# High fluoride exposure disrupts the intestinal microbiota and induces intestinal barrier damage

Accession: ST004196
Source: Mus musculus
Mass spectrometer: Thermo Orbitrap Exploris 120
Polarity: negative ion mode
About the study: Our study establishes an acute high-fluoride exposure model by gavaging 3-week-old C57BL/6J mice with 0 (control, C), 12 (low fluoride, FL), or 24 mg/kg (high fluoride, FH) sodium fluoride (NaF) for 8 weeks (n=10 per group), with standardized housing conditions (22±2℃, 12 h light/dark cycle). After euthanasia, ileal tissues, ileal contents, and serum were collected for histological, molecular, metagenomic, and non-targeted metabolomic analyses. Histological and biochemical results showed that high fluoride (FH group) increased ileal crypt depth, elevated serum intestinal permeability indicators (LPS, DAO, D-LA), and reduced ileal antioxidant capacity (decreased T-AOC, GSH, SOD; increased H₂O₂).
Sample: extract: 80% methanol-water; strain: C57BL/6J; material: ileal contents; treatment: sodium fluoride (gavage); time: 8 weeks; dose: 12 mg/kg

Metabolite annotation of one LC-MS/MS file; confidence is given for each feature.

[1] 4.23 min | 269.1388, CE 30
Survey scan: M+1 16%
(59.0137) 287 = C2H3O2-; (73.0295) 141 = C3H5O2-; (181.1237) 56 = C11H17O2- (loss of C3H4O3); (191.1067) 89 = C12H15O2- (loss of C2H6O3); (207.1386) 637 = C13H19O2- (loss of CH2O3); (209.1178) 999 = C12H17O3- (loss of C2H4O2); (225.1495) 56 = C13H21O3- (loss of CO2); (251.1286) 102 = C14H19O4- (loss of H2O); (269.1393) 624 = C14H21O5- precursor
Call: Ion formula C14H21O5-; adduct and structure open.

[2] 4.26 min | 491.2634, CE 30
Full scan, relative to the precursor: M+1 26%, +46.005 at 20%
(59.0137) 58 = C2H3O2-; (73.0294) 180 = C3H5O2-; (85.0293) 153 = C4H5O2-; (87.0086) 999 = C3H3O3-; (103.0398) 179 = C4H7O3-; (113.0242) 80 = C5H5O3-; (115.0034) 140 = C4H3O4-; (157.0139) 144 = C6H5O5-; (175.0244) 297 = C6H7O6-; (406.2257) 70; (423.2739) 235; (433.2621) 41; (491.2631) 125 = C27H39O8- precursor
Call: Formula only (level 4): ion C27H39O8-; adduct uncertain.

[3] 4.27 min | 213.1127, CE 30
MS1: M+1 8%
(169.1230) 999 = C10H17O2- (loss of CO2); (213.1127) 97 = C11H17O4- precursor
Call: Likely formula C11H18O4 ([M-H]-, ion C11H17O4-).

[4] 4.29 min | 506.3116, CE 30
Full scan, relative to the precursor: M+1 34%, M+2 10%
(74.0247) 50 = C2H4NO2-; (462.2846) 996 = C26H40NO6- (loss of C2H4O); (463.2891) 43; (506.3119) 999 = C28H44NO7- precursor
Call: Likely formula C28H45NO7 ([M-H]-, ion C28H44NO7-). Likely class: Steroids and steroid derivatives.

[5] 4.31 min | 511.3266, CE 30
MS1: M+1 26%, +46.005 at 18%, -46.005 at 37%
(56.9197) 129; (283.2634) 96 = C18H35O2-; (465.3210) 999 = C27H45O6- (loss of CH2O2); (466.3229) 59
Call: Best ion formula, uncertain: C28H47O8-. Likely class: Steroids and steroid derivatives.

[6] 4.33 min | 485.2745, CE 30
(53.9144) 172; (96.9599) 149; (98.9558) 118; (439.2689) 999 = C24H39O7- (loss of CH2O2); (440.2723) 40
Call: Ion formula C25H41O9-; adduct and structure open.

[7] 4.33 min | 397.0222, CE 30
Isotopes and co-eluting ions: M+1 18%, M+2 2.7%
(149.0240) 57 = C8H5O3-; (165.0189) 68 = C8H5O4-; (167.0347) 71 = C8H7O4-; (177.0189) 43 = C9H5O4-; (193.0138) 393 = C9H5O5-; (194.0215) 46; (195.0294) 306 = C9H7O5-; (230.9965) 74 = C8H7O6S-; (289.0710) 999 = C15H13O6-; (299.0553) 463 = C16H11O6- (loss of H2O4S); (317.0656) 563 = C16H13O7- (loss of SO3); (397.0222) 623 = C16H13O10S- precursor
Call: Likely formula C16H14O10S ([M-H]-, ion C16H13O10S-).

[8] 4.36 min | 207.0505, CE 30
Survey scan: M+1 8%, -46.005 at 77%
(59.0137) 139 = C2H3O2-; (71.0140) 62 = C3H3O2-; (73.0294) 346 = C3H5O2-; (79.9574) 390; (96.9601) 251; (127.0613) 56; (127.8699) 119; (133.0505) 95 = C5H9O4- (loss of C2H2O3); (161.0452) 999 = C6H9O5- (loss of CH2O2); (162.9836) 78; (168.0153) 327
Call: Ion formula C7H11O7-; adduct and structure open.

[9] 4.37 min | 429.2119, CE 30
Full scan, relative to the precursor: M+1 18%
(59.0138) 54 = C2H3O2-; (71.0138) 78 = C3H3O2-; (75.0087) 155 = C2H3O3-; (85.0293) 138 = C4H5O2-; (87.0085) 54 = C3H3O3-; (99.0085) 43 = C4H3O3-; (113.0242) 330 = C5H5O3-; (157.0139) 80 = C6H5O5-; (175.0243) 100 = C6H7O6-; (253.1804) 389 = C15H25O3-; (361.2006) 87; (367.2118) 113 = C20H31O6- (loss of CH2O3); (411.2010) 54 = C21H31O8- (loss of H2O); (429.2115) 999 = C21H33O9- precursor
Call: Ion formula C21H33O9-; adduct and structure open.

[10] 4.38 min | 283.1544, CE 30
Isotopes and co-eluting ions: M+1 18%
(57.0346) 73 = C3H5O-; (59.0137) 446 = C2H3O2-; (179.1438) 50 = C12H19O-; (221.1542) 157 = C14H21O2- (loss of CH2O3); (223.1334) 999 = C13H19O3- (loss of C2H4O2); (239.1658) 41; (265.1434) 47 = C15H21O4- (loss of H2O); (283.1543) 495 = C15H23O5- precursor
Call: Ion formula C15H23O5-; adduct and structure open.

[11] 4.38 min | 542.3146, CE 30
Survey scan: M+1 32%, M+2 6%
(96.9599) 58 = HO4S-; (116.9282) 195; (117.9284) 77; (406.2946) 999 = C24H40NO4-; (407.2980) 43; (496.3087) 425 = C27H46NO5S- (loss of CH2O2); (542.3098) 102 = C28H48NO7S- precursor
Call: Ion formula C28H48NO7S-; adduct and structure open. Likely class: Steroids and steroid derivatives.

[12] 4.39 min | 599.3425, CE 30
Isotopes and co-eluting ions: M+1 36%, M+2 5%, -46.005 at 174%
(391.2843) 58 = C24H39O4-; (553.3369) 999 = C30H49O9- (loss of CH2O2); (554.3392) 53
Call: Ion formula C31H51O11-; adduct and structure open.

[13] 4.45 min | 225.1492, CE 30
(59.0137) 17 = C2H3O2-; (71.0501) 102 = C4H7O-; (73.0294) 38 = C3H5O2-; (80.9643) 11; (89.0241) 18 = C3H5O3-; (178.8322) 14; (181.1223) 24 = C11H17O2- (loss of C2H4O); (181.1595) 42 = C12H21O- (loss of CO2); (207.1381) 26 = C13H19O2- (loss of H2O); (225.1490) 999 = C13H21O3- precursor
Call: Ion formula C13H21O3-; adduct and structure open.

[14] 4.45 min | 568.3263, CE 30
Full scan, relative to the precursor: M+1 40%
(180.0662) 93 = C9H10NO3-; (462.2847) 13 = C26H40NO6-; (524.3371) 30 = C32H46NO5- (loss of CO2); (532.1439) 20; (568.3253) 999 = C33H46NO7- precursor
Call: Likely formula C33H47NO7 ([M-H]-, ion C33H46NO7-). Likely class: Steroids and steroid derivatives.
Candidates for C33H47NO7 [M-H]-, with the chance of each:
  CC(CCC(=O)NC(Cc1ccc(O)cc1)C(=O)O)C1CCC2C3C(O)CC4CC(O)CCC4(C)C3CC(=O)C12C (in silico) (10%)
  CC(CCC(=O)NC(Cc1ccc(O)cc1)C(=O)O)C1CCC2C3C(=O)C(O)C4CC(O)CCC4(C)C3CCC12C (in silico) (5%)
  none of these (85%)

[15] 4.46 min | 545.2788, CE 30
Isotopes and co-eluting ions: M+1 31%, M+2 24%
(96.9599) 7 = HO4S-; (465.3194) 6; (545.2762) 999 = C27H45O9S- precursor
Call: Ion formula C27H45O9S-; adduct and structure open. Likely class: Steroids and steroid derivatives.

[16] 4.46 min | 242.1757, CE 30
(134.8943) 25; (181.1593) 96 = C12H21O- (loss of CH3NO2); (206.8242) 15; (224.1646) 32 = C13H22NO2- (loss of H2O); (225.1490) 305 = C13H21O3- (loss of NH3); (242.1755) 999 = C13H24NO3- precursor
Call: Likely formula C13H25NO3 ([M-H]-, ion C13H24NO3-). Likely class: Fatty Acyls.
Candidates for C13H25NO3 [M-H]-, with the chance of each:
  13-amino-13-oxotridecanoic acid, NC(=O)CCCCCCCCCCCC(=O)O (in silico) (17%)
  none of these (83%)

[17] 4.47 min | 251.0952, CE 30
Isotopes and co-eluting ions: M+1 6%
(79.9573) 44; (120.9598) 336 = C2HO4S-; (251.0952) 999 = C10H19O5S- precursor
Call: Likely formula C10H20O5S ([M-H]-, ion C10H19O5S-).
Candidates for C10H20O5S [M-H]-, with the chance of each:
  2-octoxy-2-oxoethanesulfonic acid, CCCCCCCCOC(=O)CS(=O)(=O)O (47%)
  2-(6-methylheptoxy)-2-oxoethanesulfonic acid, CC(C)CCCCCOC(=O)CS(=O)(=O)O (6%)
  CCCCC(CC)COC(=O)CS(=O)(=O)O (in silico) (5%)
  none of these (42%)

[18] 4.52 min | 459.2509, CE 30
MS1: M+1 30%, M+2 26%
(423.2738) 999 = C24H39O6- (loss of HCl)
Call: Likely formula C24H40O6 ([M+Cl]-, ion C24H40ClO6-). Likely class: Steroids and steroid derivatives.
Candidates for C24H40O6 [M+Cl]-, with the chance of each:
  CC(CCC(=O)O)C1CCC2C3C(O)C(O)C4CC(O)CCC4(C)C3CC(O)C12C (30%)
  CC(C(O)CC(=O)O)C1CCC2C3C(O)CC4CC(O)CCC4(C)C3CC(O)C12C (16%)
  1beta-Hydroxycholic acid, CC(CCC(=O)O)C1CCC2C3C(O)CC4CC(O)CC(O)C4(C)C3CC(O)C12C (3%)
  none of these (51%)

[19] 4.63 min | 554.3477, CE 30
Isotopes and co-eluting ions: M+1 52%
(61.9884) 7; (80.9653) 6; (102.9338) 6; (147.0446) 7 = C9H7O2-; (162.0235) 6; (164.0713) 97 = C9H10NO2-; (180.0671) 6 = C9H10NO3-; (388.2884) 6; (406.2950) 26 = C24H40NO4-; (461.1839) 17; (463.1996) 20; (509.2044) 67; (554.3471) 999 = C33H48NO6- precursor
Call: Ion formula C33H48NO6-; adduct and structure open.

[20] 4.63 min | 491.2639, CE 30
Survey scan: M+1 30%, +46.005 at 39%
(59.0138) 48 = C2H3O2-; (73.0294) 173 = C3H5O2-; (85.0294) 157 = C4H5O2-; (87.0086) 999 = C3H3O3-; (103.0399) 171 = C4H7O3-; (113.0241) 74 = C5H5O3-; (115.0034) 136 = C4H3O4-; (157.0137) 154 = C6H5O5-; (175.0244) 318 = C6H7O6-
Call: Formula only (level 4): ion C27H39O8-; adduct uncertain.

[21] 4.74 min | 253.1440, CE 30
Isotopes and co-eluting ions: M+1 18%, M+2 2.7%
(73.0294) 42 = C3H5O2-; (191.1438) 47 = C13H19O- (loss of CH2O3); (209.1541) 999 = C13H21O2- (loss of CO2); (235.1332) 41 = C14H19O3- (loss of H2O); (253.1441) 254 = C14H21O4- precursor
Call: Likely formula C14H22O4 ([M-H]-, ion C14H21O4-).
Candidates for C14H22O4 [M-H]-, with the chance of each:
  6-methyl-2-(4-methylpent-3-enyl)hept-2-enedioic acid, CC(C)=CCCC(=CCCC(C)C(=O)O)C(=O)O (9%)
  CC(=CCCC(C)C(=O)O)CCC=C(C)C(=O)O (in silico) (9%)
  2,4,7,9-tetramethyldeca-2,8-dienedioic acid, CC(=CC(C)CCC(C)C=C(C)C(=O)O)C(=O)O (4%)
  none of these (78%)

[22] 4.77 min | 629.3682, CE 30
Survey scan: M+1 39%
(69.0344) 43 = C4H5O-; (71.0501) 56 = C4H7O-; (149.0968) 58 = C10H13O-; (177.0917) 120 = C11H13O2-; (221.0814) 999 = C12H13O4-; (453.2997) 42 = C29H41O4-
Call: Ion C36H53O9-; neutral C36H54O9, RDBE 10; structure open.

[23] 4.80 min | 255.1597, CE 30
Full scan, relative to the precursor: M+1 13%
(97.0655) 23 = C6H9O-; (125.0973) 18 = C8H13O-; (193.1593) 25 = C13H21O- (loss of CH2O3); (195.1385) 17 = C12H19O2- (loss of C2H4O2); (211.1691) 43 = C13H23O2- (loss of CO2); (219.8458) 21; (237.1491) 316 = C14H21O3- (loss of H2O); (255.1596) 999 = C14H23O4- precursor
Call: Ion formula C14H23O4-; adduct and structure open. Likely class: Fatty Acyls.

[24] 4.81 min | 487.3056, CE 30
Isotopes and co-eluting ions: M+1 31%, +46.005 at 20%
(60.9930) 11 = CHO3-; (96.9600) 7; (343.2662) 5; (413.3039) 7; (425.3051) 77 = C28H41O3- (loss of CH2O3); (443.3164) 81 = C28H43O4- (loss of CO2); (469.1656) 7; (487.3055) 999 = C29H43O6- precursor
Call: Likely formula C29H44O6 ([M-H]-, ion C29H43O6-).

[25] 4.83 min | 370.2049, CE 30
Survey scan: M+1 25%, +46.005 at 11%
(120.0122) 999 = C3H6NO2S-; (283.1732) 100 = C16H27O2S- (loss of C3H5NO2)
Call: Ion formula C19H32NO4S-; adduct and structure open.

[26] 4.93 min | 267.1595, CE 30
(205.1595) 50 = C14H21O- (loss of CH2O3); (223.1699) 999 = C14H23O2- (loss of CO2); (225.0768) 47; (249.1505) 44; (267.1595) 256 = C15H23O4- precursor
Call: Likely formula C15H24O4 ([M-H]-, ion C15H23O4-).

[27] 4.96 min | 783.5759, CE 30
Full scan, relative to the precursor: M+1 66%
(391.2834) 999 = C24H39O4-; (392.2870) 55
Call: Ion formula C48H79O8-; adduct and structure open. Likely class: Steroids and steroid derivatives.

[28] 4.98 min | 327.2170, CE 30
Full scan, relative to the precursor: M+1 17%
(197.1175) 16 = C11H17O3-; (201.1130) 17 = C10H17O4-; (227.1296) 15; (247.2067) 90 = C17H27O- (loss of CH4O4); (265.2169) 100 = C17H29O2- (loss of CH2O3); (291.1953) 47 = C18H27O3- (loss of 2 H2O); (309.2064) 337 = C18H29O4- (loss of H2O); (327.2169) 999 = C18H31O5- precursor
Call: Level 3: related to the [M-H]- ion of 4-Oxododecanedioic acid, O=C(O)CCCCCCCC(=O)CCC(=O)O, with +C6H12 (+84.0939 Da). 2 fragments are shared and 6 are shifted. Formula C18H32O5, [M-H]-. Suggests C6H12 more (longer chain). Treat the relationship as a lead only.

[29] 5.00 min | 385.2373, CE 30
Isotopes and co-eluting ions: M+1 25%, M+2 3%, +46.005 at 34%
(323.2386) 8; (341.2473) 41 = C23H33O2- (loss of CO2); (367.2262) 8 = C24H31O3- (loss of H2O); (385.2368) 999 = C24H33O4- precursor
Call: Likely formula C24H34O4 ([M-H]-, ion C24H33O4-).
Candidates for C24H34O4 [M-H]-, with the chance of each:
  12alpha-hydroxy-3-oxochola-4,6-dien-24-oate, CC(CCC(=O)O)C1CCC2C3C=CC4=CC(=O)CCC4(C)C3CC(O)C12C (11%)
  none of these (89%)

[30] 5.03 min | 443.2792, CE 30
(123.0813) 77 = C8H11O-; (203.1074) 65 = C13H15O2-; (363.2187) 26; (381.2787) 529 = C26H37O2- (loss of CH2O3); (399.2898) 43 = C26H39O3- (loss of CO2); (407.2788) 99; (443.2791) 999 = C27H39O5- precursor
Call: Likely formula C27H40O5 ([M-H]-, ion C27H39O5-).
Candidates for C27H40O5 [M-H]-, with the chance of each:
  CC(=CCCC(C)C1CCC2C3C(O)CC4=CC(=O)CCC4(C)C3CC(O)C12C)C(=O)O (in silico) (17%)
  none of these (83%)
